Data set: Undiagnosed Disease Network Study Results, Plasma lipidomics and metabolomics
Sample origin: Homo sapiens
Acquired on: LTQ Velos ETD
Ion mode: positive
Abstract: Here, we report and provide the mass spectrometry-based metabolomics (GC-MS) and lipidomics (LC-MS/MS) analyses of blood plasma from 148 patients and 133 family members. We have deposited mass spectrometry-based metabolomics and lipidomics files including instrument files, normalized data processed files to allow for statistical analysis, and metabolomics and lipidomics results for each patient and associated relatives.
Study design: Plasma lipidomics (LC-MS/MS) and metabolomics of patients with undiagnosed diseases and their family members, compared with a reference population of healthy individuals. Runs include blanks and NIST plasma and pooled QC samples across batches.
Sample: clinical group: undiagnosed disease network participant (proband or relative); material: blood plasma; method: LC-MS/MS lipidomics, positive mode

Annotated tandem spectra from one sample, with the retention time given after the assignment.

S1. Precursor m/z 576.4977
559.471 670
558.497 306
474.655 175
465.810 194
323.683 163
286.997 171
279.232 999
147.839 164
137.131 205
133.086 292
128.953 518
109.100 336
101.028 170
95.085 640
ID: Ion formula C36H66NO4+; adduct and structure open. Confidence 0.95. Retention time: 12.0 min.
Peak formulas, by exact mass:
- 559.471: C36H63O4+ loss of NH3
- 279.232: C18H31O2+
- 109.100: C8H13+
- 95.085: C7H11+

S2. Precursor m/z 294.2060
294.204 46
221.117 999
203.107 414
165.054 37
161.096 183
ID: Ion formula C17H28NO3+; adduct and structure open. Likely class: Benzene and substituted derivatives. Confidence 1.00. Retention time: 5.3 min.
Peak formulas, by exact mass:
- 294.204: precursor
- 221.117: C13H17O3+ loss of C4H11N
- 161.096: C11H13O+ loss of C6H15NO2

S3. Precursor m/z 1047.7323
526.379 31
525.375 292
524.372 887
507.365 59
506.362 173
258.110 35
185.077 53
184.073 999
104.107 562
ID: Ion formula C52H109N2O14P2+; adduct and structure open. Likely class: Glycerophospholipids. Confidence 0.99. Retention time: 9.2 min.
Peak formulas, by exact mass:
- 184.073: C5H15NO4P+
- 104.107: C5H14NO+

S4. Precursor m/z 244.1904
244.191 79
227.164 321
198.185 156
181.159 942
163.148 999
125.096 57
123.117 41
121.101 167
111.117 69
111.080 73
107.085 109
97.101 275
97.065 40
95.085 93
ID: Ion formula C13H26NO3+; adduct and structure open. Confidence 1.00. Retention time: 10.5 min.
Peak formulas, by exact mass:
- 244.191: precursor
- 227.164: C13H23O3+ loss of NH3
- 198.185: C12H24NO+ loss of CH2O2
- 181.159: C12H21O+ loss of CH5NO2
- 163.148: C12H19+ loss of CH7NO3
- 125.096: C8H13O+ loss of C5H13NO2
- 123.117: C9H15+ loss of C4H11NO3
- 121.101: C9H13+ loss of C4H13NO3
- 111.117: C8H15+ loss of C5H11NO3
- 111.080: C7H11O+ loss of C6H15NO2
- 107.085: C8H11+ loss of C5H15NO3
- 97.101: C7H13+ loss of C6H13NO3
- 97.065: C6H9O+ loss of C7H17NO2
- 95.085: C7H11+ loss of C6H15NO3

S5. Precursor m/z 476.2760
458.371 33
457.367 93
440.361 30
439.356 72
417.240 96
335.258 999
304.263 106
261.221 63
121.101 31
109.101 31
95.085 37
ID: Fragments are those of a lysophosphatidylethanolamine. Mass fits LPE 18:3, C23H42NO7P, as [M+H]+. Retention time: 6.4 min.
Peak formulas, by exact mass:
- 417.240: C21H38O6P+ loss of C2H5NO
- 335.258: C21H35O3+ loss of C2H8NO4P
- 304.263: C20H34NO+ loss of C3H9O6P
- 261.221: C18H29O+

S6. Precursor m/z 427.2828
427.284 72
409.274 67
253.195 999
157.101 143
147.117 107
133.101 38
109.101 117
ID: Ion formula C27H39O4+; adduct and structure open. Likely class: Steroids and steroid derivatives. Confidence 0.98. Retention time: 7.0 min.
Peak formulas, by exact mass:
- 427.284: precursor
- 409.274: C27H37O3+ loss of H2O
- 253.195: C19H25+ loss of C8H14O4
- 157.101: C12H13+
- 147.117: C11H15+
- 109.101: C8H13+

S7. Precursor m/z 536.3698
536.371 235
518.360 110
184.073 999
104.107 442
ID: lysophosphatidylcholine; LPC 19:1; C27H54NO7P; [M+H]+. The chain is known only by its carbons and double bonds. Retention time: 8.6 min.
Peak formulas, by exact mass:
- 536.371: precursor
- 518.360: C27H53NO6P+ loss of H2O
- 184.073: C5H15NO4P+
- 104.107: C5H14NO+

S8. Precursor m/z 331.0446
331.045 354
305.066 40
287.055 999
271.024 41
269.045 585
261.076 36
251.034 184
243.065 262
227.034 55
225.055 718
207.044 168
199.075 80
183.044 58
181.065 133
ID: Precursor ion composition C16H11O8+; no structure assigned. Retention time: 2.1 min.
Peak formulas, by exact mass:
- 331.045: precursor
- 287.055: C15H11O6+ loss of CO2
- 269.045: C15H9O5+ loss of CH2O3
- 243.065: C14H11O4+ loss of C2O4
- 227.034: C13H7O4+ loss of C3H4O4
- 225.055: C14H9O3+ loss of C2H2O5
- 199.075: C13H11O2+ loss of C3O6
- 183.044: C12H7O2+ loss of C4H4O6
- 181.065: C13H9O+ loss of C3H2O7

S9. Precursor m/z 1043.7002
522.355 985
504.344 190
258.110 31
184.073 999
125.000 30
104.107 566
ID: Ion formula C52H105N2O14P2+; adduct and structure open. Likely class: Glycerophospholipids. Confidence 0.99. Retention time: 7.8 min.
Peak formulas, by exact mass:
- 504.344: C26H51NO6P+
- 184.073: C5H15NO4P+
- 104.107: C5H14NO+

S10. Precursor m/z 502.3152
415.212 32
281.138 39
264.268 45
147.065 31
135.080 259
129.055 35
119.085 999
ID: Precursor ion composition C29H44NO6+; no structure assigned. Retention time: 4.1 min.
Peak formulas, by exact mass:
- 264.268: C18H34N+
- 135.080: C9H11O+
- 119.085: C9H11+
